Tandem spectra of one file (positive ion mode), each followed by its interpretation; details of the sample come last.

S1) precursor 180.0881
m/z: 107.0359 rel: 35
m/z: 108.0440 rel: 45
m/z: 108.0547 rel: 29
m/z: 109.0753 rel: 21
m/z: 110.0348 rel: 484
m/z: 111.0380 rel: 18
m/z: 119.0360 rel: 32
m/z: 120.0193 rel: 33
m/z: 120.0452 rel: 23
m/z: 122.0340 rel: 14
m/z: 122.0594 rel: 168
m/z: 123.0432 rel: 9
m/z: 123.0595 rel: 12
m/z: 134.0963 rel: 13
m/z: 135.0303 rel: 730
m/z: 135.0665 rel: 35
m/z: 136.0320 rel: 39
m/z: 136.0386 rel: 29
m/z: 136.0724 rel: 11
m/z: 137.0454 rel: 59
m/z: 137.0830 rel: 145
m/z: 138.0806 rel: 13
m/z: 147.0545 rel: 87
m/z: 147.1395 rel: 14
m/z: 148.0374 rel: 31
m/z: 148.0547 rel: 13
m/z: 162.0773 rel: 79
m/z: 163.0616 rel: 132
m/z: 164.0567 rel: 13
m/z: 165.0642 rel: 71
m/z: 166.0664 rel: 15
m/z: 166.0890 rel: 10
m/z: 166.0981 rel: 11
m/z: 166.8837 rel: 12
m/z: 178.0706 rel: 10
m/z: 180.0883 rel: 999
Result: Likely formula C7H9N5O ([M+H]+, ion C7H10N5O+). Class: Imidazopyrimidines. Confidence 0.97. RT 111 s. Energy setting: 15.
Assigned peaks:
- 107.0359 C4H3N4+
- 110.0348 C4H4N3O+
- 119.0360 C5H3N4+
- 135.0303 C5H3N4O+
- 135.0665 C6H7N4+
- 137.0454 C5H5N4O+
- 137.0830 C6H9N4+
- 162.0773 C7H8N5+
- 163.0616 C7H7N4O+
- 180.0883 C7H10N5O+ precursor
Structure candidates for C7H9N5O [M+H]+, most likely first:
- 32% CN(C)c1nc2nc[nH]c2c(=O)[nH]1
- 68% not listed

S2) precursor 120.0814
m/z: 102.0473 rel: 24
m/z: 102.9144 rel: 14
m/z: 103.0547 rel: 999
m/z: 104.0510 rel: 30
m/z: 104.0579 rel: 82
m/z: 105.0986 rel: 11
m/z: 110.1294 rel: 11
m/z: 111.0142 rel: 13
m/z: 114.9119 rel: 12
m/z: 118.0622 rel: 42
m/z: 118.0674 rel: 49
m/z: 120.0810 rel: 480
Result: Ion formula C8H10N+; adduct and structure open. Confidence 1.00. RT 107 s. Energy setting: 15.
Assigned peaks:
- 103.0547 C8H7+
- 120.0810 C8H10N+ precursor

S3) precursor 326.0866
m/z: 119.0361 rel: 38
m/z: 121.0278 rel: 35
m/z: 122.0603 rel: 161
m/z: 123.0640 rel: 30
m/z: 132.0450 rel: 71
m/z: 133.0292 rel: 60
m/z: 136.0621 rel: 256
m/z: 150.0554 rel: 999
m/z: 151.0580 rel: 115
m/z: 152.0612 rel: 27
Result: Likely formula C14H15NO8 ([M+H]+, ion C14H16NO8+). Confidence 0.91. RT 84 s. Energy setting: 15.
Assigned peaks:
- 122.0603 C7H8NO+
- 132.0450 C8H6NO+
- 133.0292 C8H5O2+
- 150.0554 C8H8NO2+

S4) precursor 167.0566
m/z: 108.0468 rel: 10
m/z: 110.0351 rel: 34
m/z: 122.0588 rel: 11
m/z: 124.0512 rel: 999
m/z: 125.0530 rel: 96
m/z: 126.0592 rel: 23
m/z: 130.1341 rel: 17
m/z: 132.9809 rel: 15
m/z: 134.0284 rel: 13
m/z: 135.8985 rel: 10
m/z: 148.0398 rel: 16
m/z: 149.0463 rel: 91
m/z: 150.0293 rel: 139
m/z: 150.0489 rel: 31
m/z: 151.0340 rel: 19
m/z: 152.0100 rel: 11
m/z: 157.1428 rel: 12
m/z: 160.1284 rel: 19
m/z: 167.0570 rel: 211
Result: Likely formula C6H6N4O2 ([M+H]+, ion C6H7N4O2+). Confidence 0.97. RT 99 s. Energy setting: 15.
Assigned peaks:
- 124.0512 C5H6N3O+
- 149.0463 C6H5N4O+
- 150.0293 C6H4N3O2+
- 167.0570 C6H7N4O2+ precursor
Structure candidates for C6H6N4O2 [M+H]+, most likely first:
- 12% 7-methylxanthine, Cn1cnc2nc(O)nc(O)c21
- 5% Cn1c(O)nc(O)c2ncnc1-2 (in silico)
- 83% not listed

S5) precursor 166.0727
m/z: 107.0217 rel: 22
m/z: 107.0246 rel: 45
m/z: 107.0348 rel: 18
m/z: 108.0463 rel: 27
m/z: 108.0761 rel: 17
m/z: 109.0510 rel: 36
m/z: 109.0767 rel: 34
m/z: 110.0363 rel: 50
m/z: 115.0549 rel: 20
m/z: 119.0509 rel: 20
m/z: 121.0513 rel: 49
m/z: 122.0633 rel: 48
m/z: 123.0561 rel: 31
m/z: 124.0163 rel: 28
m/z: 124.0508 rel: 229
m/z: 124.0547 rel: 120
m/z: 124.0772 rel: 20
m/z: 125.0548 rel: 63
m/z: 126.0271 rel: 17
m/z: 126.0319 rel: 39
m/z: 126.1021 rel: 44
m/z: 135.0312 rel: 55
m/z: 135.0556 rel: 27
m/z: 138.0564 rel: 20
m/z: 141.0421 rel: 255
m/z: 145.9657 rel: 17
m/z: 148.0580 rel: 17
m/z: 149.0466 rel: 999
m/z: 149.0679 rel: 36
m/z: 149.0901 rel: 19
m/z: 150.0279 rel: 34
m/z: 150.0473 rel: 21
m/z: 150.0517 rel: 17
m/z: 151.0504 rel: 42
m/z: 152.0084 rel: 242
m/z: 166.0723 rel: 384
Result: Likely formula C6H7N5O ([M+H]+, ion C6H8N5O+). Confidence 0.95. RT 52 s. Energy setting: 15.
Assigned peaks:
- 107.0246 C5H3N2O+
- 110.0363 C4H4N3O+
- 121.0513 C5H5N4+
- 124.0508 C5H6N3O+
- 135.0312 C5H3N4O+
- 149.0466 C6H5N4O+
- 166.0723 C6H8N5O+ precursor
Structure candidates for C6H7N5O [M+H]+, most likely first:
- 22% 7-MeG, Cn1cnc2nc(N)nc(O)c21
- 6% 1-Methylguanine, Cn1c(N)nc2nc[nH]c2c1=O
- 3% 3-Methyl-guanine, Cn1c(N)nc(=O)c2[nH]cnc21
- 69% not listed

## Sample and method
Instrument: Waters SYNAPT G2-S
